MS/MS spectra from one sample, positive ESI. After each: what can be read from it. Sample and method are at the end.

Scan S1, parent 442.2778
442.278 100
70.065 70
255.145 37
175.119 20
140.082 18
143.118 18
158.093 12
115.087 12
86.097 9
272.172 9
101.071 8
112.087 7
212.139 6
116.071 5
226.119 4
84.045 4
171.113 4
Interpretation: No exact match. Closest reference: a known compound, CCC(C)C(N)C(=O)N1CCCC1C(=O)NC(CCCN=C(N)N)C(=O)O ([M+H]+ 385.2558), shifted by +57.0215 (+C2H3NO). Formula C19H35N7O5, [M+H]+. The scaffold is a hypothesis. Eluted at 33 s.
Peak formulas, by exact mass: 442.278: precursor; 272.172: C11H22N5O3+ loss of C8H14N2O2; 255.145: C11H19N4O3+ loss of C8H17N3O2; 226.119: C10H16N3O3+; 212.139: C10H18N3O2+; 175.119: C6H15N4O2+; 158.093: C6H12N3O2+; 143.118: C7H15N2O+; 140.082: C6H10N3O+; 116.071: C5H10NO2+; 115.087: C5H11N2O+; 112.087: C5H10N3+; 86.097: C5H12N+; 84.045: C4H6NO+; 70.065: C4H8N+

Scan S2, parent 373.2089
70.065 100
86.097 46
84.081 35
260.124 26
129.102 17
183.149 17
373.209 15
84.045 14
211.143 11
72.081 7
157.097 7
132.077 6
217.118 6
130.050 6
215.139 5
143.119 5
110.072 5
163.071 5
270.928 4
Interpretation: C16H29N4O6+; most likely C16H28N4O6 as [M+H]+. No structure assigned. Class: Polypeptides. Estimated probability 0.99. Eluted at 35 s.
Peak formulas, by exact mass: 373.209: precursor; 260.124: C10H18N3O5+ loss of C6H11NO; 217.118: C9H17N2O4+ loss of C7H12N2O2; 215.139: C10H19N2O3+ loss of C6H10N2O3; 183.149: C10H19N2O+ loss of C6H10N2O5; 163.071: C5H11N2O4+; 157.097: C7H13N2O2+; 143.119: C7H15N2O+; 132.077: C4H10N3O2+; 130.050: C5H8NO3+; 129.102: C6H13N2O+; 110.072: C5H8N3+; 86.097: C5H12N+; 84.081: C5H10N+; 84.045: C4H6NO+; 72.081: C4H10N+; 70.065: C4H8N+

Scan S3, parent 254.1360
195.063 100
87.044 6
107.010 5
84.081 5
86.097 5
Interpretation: C11H21NNaO4+; most likely C11H21NO4 as [M+Na]+. No structure assigned. Estimated probability 0.94. Eluted at 38 s.
Peak formulas, by exact mass: 195.063: C8H12NaO4+ loss of C3H9N; 107.010: C4H4NaO2+ loss of C7H17NO2; 87.044: C4H7O2+ loss of C7H14NNaO2; 86.097: C5H12N+ loss of C6H9NaO4; 84.081: C5H10N+ loss of C6H11NaO4

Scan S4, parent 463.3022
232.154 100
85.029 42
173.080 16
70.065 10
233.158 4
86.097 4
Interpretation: The ion is C22H43N2O8+. Estimated probability 0.97. Eluted at 39 s.
Peak formulas, by exact mass: 232.154: C11H22NO4+; 173.080: C8H13O4+; 86.097: C5H12N+; 85.029: C4H5O2+; 70.065: C4H8N+

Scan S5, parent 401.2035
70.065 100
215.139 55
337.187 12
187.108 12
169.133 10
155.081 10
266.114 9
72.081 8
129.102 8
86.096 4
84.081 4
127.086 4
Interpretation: C17H29N4O7+; most likely C17H28N4O7 as [M+H]+. No structure assigned. Class: Polypeptides. Estimated probability 0.95. Eluted at 39 s.
Candidates for C17H28N4O7 [M+H]+, with the chance of each: CC(C)C(NC(=O)C1CCCN1C(=O)C(CCC(=O)O)NC(=O)CN)C(=O)O (in silico): 13%; none of these: 87%
Peak formulas, by exact mass: 337.187: C16H25N4O4+ loss of CH2O2 + H2O; 266.114: C12H16N3O4+ loss of C5H13NO3; 215.139: C10H19N2O3+ loss of C7H10N2O4; 187.108: C8H15N2O3+; 169.133: C9H17N2O+; 155.081: C7H11N2O2+; 129.102: C6H13N2O+; 127.086: C6H11N2O+; 86.096: C5H12N+; 84.081: C5H10N+; 72.081: C4H10N+; 70.065: C4H8N+

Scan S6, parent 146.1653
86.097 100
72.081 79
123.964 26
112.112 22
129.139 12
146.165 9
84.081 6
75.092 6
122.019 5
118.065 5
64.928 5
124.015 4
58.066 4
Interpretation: C7H20N3+; most likely C7H19N3 as [M+H]+. No structure assigned. Class: Organonitrogen compounds. Estimated probability 0.97. Eluted at 52 s.
Peak formulas, by exact mass: 146.165: precursor; 129.139: C7H17N2+ loss of NH3; 86.097: C5H12N+ loss of C2H8N2; 75.092: C3H11N2+ loss of C4H9N; 72.081: C4H10N+ loss of C3H10N2; 58.066: C3H8N+ loss of C4H12N2

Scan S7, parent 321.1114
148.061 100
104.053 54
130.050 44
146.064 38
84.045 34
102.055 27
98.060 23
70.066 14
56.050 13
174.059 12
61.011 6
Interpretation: C12H21N2O6S+; most likely C12H20N2O6S as [M+H]+. No structure assigned. Class: Carboxylic acids and derivatives. Estimated probability 1.00. Eluted at 53 s.
Candidates for C12H20N2O6S [M+H]+, with the chance of each: CSCCC(NC(C)=O)C(=O)NC(CCC(=O)O)C(=O)O (in silico): 23%; none of these: 77%
Peak formulas, by exact mass: 174.059: C7H12NO2S+ loss of C5H9NO4; 148.061: C5H10NO4+ loss of C7H11NO2S; 146.064: C6H12NOS+ loss of C6H9NO5; 130.050: C5H8NO3+ loss of C7H13NO3S; 104.053: C4H10NS+; 102.055: C4H8NO2+; 98.060: C5H8NO+; 84.045: C4H6NO+; 70.066: C4H8N+; 61.011: C2H5S+; 56.050: C3H6N+

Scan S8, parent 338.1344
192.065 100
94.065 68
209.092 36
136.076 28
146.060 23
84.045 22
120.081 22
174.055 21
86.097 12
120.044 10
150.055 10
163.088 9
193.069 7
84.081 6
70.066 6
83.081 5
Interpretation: C15H20N3O6+; most likely C15H19N3O6 as [M+H]+. No structure assigned. Class: Carboxylic acids and derivatives. Estimated probability 0.98. Eluted at 65 s.
Candidates for C15H19N3O6 [M+H]+, with the chance of each: Nc1ccccc1C(=O)CC(NC(=O)CCC(N)C(=O)O)C(=O)O (in silico): 20%; none of these: 80%
Peak formulas, by exact mass: 209.092: C10H13N2O3+ loss of C5H7NO3; 192.065: C10H10NO3+ loss of C5H10N2O3; 174.055: C10H8NO2+ loss of C5H12N2O4; 163.088: C9H11N2O+ loss of C6H9NO5; 150.055: C8H8NO2+ loss of C7H12N2O4; 146.060: C9H8NO+ loss of C6H12N2O5; 136.076: C8H10NO+; 120.081: C8H10N+; 120.044: C7H6NO+; 94.065: C6H8N+; 86.097: C5H12N+; 84.081: C5H10N+; 84.045: C4H6NO+; 70.066: C4H8N+

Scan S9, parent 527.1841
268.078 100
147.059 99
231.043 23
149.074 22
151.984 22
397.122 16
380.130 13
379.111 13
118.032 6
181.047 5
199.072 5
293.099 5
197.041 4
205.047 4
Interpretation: C19H35N4O9S2+; most likely C19H34N4O9S2 as [M+H]+. No structure assigned. Class: Carboxylic acids and derivatives. Estimated probability 0.93. Eluted at 67 s.
Candidates for C19H34N4O9S2 [M+H]+, with the chance of each: CC(C)(CO)C(O)C(=O)NCCC(=O)NCCSSCC(NC(=O)CCC(N)C(=O)O)C(=O)O (in silico): 21%; none of these: 79%
Peak formulas, by exact mass: 397.122: C13H25N4O6S2+ loss of C6H10O3; 380.130: C14H26N3O5S2+ loss of C5H9NO4; 231.043: C8H11N2O4S+; 205.047: C7H13N2OS2+; 181.047: C5H13N2OS2+; 149.074: C5H13N2OS+; 147.059: C5H11N2OS+; 118.032: C4H8NOS+

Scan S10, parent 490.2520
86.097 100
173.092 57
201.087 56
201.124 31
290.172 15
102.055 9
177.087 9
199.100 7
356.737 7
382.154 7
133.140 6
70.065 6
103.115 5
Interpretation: C20H36N5O9+; most likely C20H35N5O9 as [M+H]+. No structure assigned. Class: Polypeptides. Estimated probability 0.97. Eluted at 74 s.
Peak formulas, by exact mass: 290.172: C12H24N3O5+; 201.124: C9H17N2O3+; 201.087: C8H13N2O4+; 177.087: C6H13N2O4+; 173.092: C7H13N2O3+; 102.055: C4H8NO2+; 86.097: C5H12N+; 70.065: C4H8N+

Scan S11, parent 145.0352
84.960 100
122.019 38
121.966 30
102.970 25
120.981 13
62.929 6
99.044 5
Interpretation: Unassigned. Eluted at 93 s.

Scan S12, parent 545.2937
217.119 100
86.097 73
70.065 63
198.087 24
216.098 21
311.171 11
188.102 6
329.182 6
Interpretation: C23H41N6O9+; most likely C23H40N6O9 as [M+H]+. No structure assigned. Class: Polypeptides. Estimated probability 0.98. Eluted at 116 s.
Candidates for C23H40N6O9 [M+H]+, with the chance of each: CC(C)CC(NC(=O)C(NC(=O)C(N)CC(N)=O)C(C)O)C(=O)N1CCCC1C(=O)NC(C(=O)O)C(C)O: 8%; CCC(C)C(NC(=O)C(NC(=O)C(N)CC(N)=O)C(C)O)C(=O)N1CCCC1C(=O)NC(C(=O)O)C(C)O (in silico): 3%; none of these: 89%
Peak formulas, by exact mass: 329.182: C14H25N4O5+; 217.119: C9H17N2O4+; 216.098: C8H14N3O4+; 198.087: C8H12N3O3+; 188.102: C7H14N3O3+; 86.097: C5H12N+; 70.065: C4H8N+

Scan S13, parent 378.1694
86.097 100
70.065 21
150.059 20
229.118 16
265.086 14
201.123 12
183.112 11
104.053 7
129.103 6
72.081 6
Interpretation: C15H28N3O6S+; most likely C15H27N3O6S as [M+H]+. No structure assigned. Class: Polypeptides. Estimated probability 0.99. Eluted at 124 s.
Candidates for C15H27N3O6S [M+H]+, with the chance of each: Ile-Asp-Met, CCC(C)C(N)C(=O)NC(CC(=O)O)C(=O)NC(CCSC)C(=O)O: 50%; none of these: 50%
Peak formulas, by exact mass: 265.086: C9H17N2O5S+ loss of C6H11NO; 229.118: C10H17N2O4+ loss of C5H11NO2S; 201.123: C9H17N2O3+ loss of C6H11NO3S; 150.059: C5H12NO2S+; 129.103: C6H13N2O+; 104.053: C4H10NS+; 86.097: C5H12N+; 72.081: C4H10N+; 70.065: C4H8N+

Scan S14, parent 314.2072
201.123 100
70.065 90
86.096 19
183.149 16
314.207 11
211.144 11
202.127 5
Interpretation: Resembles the [M+H]+ spectrum of diprotin A (CCC(C)C(N)C(=O)N1CCCC1C(=O)NC(C(=O)O)C(C)CC, m/z 342.2387); the precursor differs by -C2H4. Formula C15H27N3O4, [M+H]+. Eluted at 135 s.
Peak formulas, by exact mass: 314.207: precursor; 211.144: C11H19N2O2+ loss of C4H9NO2; 201.123: C9H17N2O3+ loss of C6H11NO; 183.149: C10H19N2O+ loss of C5H9NO3; 86.096: C5H12N+; 70.065: C4H8N+

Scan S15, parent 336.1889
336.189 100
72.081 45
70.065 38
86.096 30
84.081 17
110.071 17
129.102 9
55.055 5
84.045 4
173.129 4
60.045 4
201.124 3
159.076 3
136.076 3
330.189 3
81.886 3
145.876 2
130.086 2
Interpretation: C15H27N3NaO4+; most likely C15H27N3O4 as [M+Na]+. No structure assigned. Another ion of the same compound would help confirm this. Estimated probability 0.91. Eluted at 139 s.
Peak formulas, by exact mass: 336.189: precursor; 201.124: C9H17N2O3+ loss of C6H10NNaO; 173.129: C8H17N2O2+ loss of C7H10NNaO2; 159.076: C6H11N2O3+ loss of C9H16NNaO; 136.076: C8H10NO+; 130.086: C6H12NO2+; 129.102: C6H13N2O+; 110.071: C5H8N3+; 86.096: C5H12N+; 84.081: C5H10N+; 84.045: C4H6NO+; 72.081: C4H10N+; 70.065: C4H8N+; 60.045: C2H6NO+; 55.055: C4H7+

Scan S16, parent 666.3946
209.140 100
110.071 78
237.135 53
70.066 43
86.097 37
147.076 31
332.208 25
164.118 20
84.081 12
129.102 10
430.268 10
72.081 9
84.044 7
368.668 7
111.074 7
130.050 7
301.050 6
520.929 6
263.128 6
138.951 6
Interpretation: C30H52N9O8+; most likely C30H51N9O8 as [M+H]+. No structure assigned. Estimated probability 0.93. Eluted at 146 s.
Peak formulas, by exact mass: 263.128: C15H19O4+; 237.135: C11H17N4O2+; 209.140: C10H17N4O+; 164.118: C9H14N3+; 147.076: C5H11N2O3+; 130.050: C5H8NO3+; 129.102: C6H13N2O+; 110.071: C5H8N3+; 86.097: C5H12N+; 84.081: C5H10N+; 84.044: C4H6NO+; 72.081: C4H10N+; 70.066: C4H8N+

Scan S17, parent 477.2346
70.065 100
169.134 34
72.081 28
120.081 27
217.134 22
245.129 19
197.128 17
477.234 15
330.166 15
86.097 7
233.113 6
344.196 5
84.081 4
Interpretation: C23H33N4O7+; most likely C23H32N4O7 as [M+H]+. No structure assigned. Class: Polypeptides. Estimated probability 1.00. Eluted at 148 s.
Candidates for C23H32N4O7 [M+H]+, with the chance of each: CC(C)C(NC(=O)C1CCCN1C(=O)C(N)Cc1ccccc1)C(=O)NC(CC(=O)O)C(=O)O (in silico): 17%; none of these: 83%
Peak formulas, by exact mass: 477.234: precursor; 344.196: C19H26N3O3+ loss of C4H7NO4; 330.166: C14H24N3O6+ loss of C9H9NO; 245.129: C14H17N2O2+; 233.113: C9H17N2O5+; 217.134: C13H17N2O+; 197.128: C10H17N2O2+; 169.134: C9H17N2O+; 120.081: C8H10N+; 86.097: C5H12N+; 84.081: C5H10N+; 72.081: C4H10N+; 70.065: C4H8N+

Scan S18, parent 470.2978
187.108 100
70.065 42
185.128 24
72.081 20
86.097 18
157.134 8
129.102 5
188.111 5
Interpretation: C22H40N5O6+; most likely C22H39N5O6 as [M+H]+. No structure assigned. Class: Polypeptides. Estimated probability 0.95. Eluted at 151 s.
Peak formulas, by exact mass: 187.108: C8H15N2O3+; 185.128: C9H17N2O2+; 157.134: C8H17N2O+; 129.102: C6H13N2O+; 86.097: C5H12N+; 72.081: C4H10N+; 70.065: C4H8N+

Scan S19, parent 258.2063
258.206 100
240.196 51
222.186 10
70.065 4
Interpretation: C14H28NO3+; most likely C14H27NO3 as [M+H]+. No structure assigned. Estimated probability 0.95. Eluted at 157 s.
Candidates for C14H27NO3 [M+H]+, with the chance of each: CC1NC(CCCCCCCC(=O)O)CCC1O: 21%; none of these: 79%
Peak formulas, by exact mass: 258.206: precursor; 240.196: C14H26NO2+ loss of H2O; 222.186: C14H24NO+ loss of 2 H2O; 70.065: C4H8N+ loss of C10H20O3

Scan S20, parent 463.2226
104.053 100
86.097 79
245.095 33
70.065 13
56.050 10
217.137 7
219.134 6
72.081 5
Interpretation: The ion is C19H35N4O7S+. Estimated probability 0.92. Eluted at 162 s.
Peak formulas, by exact mass: 245.095: C10H17N2O3S+; 219.134: C9H19N2O4+; 217.137: C10H21N2OS+; 104.053: C4H10NS+; 86.097: C5H12N+; 72.081: C4H10N+; 70.065: C4H8N+; 56.050: C3H6N+
